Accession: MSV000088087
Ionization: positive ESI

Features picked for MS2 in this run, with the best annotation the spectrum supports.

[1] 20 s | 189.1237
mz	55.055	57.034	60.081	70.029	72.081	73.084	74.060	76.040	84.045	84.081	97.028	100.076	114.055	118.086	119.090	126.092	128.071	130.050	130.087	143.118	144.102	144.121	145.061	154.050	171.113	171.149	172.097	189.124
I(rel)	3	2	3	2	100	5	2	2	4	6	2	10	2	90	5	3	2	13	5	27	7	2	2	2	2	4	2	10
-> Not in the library, but it fragments like Gly-Val (CC(C)C(NC(=O)CN)C(=O)O) offset by +14.0157 = +CH2. So [M+H]+ of C8H16N2O3. Reads as one more CH2 (methylated form or homolog). The link is tentative.

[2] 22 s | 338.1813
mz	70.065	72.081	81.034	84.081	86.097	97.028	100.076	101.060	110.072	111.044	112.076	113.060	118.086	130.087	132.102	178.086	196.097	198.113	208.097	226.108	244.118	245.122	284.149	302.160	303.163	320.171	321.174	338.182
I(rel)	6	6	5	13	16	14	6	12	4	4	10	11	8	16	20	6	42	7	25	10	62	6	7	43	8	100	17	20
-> Fragment formulas: 320.171 C14H26NO7+, 302.160 C14H24NO6+, 244.118 C11H18NO5+. C14H28NO8+; most likely C14H27NO8 as [M+H]+. No structure assigned.

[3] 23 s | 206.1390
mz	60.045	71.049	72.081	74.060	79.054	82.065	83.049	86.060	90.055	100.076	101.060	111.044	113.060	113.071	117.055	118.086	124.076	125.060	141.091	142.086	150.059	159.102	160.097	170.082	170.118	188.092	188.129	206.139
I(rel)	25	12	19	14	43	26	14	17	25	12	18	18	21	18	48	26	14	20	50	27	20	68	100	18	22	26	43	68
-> The ion is C9H20NO4+.

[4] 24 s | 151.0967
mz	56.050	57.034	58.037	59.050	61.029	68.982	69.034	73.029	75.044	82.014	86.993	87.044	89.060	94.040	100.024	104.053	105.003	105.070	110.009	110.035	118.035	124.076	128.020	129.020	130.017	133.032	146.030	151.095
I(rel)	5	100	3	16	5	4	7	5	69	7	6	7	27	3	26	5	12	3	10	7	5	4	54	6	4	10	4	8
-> C6H15O4+; most likely C6H14O4 as [M+H]+. No structure assigned.

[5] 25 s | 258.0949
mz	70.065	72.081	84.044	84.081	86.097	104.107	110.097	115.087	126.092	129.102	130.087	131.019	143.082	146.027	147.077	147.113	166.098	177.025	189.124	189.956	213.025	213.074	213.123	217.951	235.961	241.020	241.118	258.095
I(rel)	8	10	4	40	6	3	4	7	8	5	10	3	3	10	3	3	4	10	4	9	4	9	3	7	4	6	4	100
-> The ion is C9H17NNaO6+. Another ion of the same compound would help confirm this.
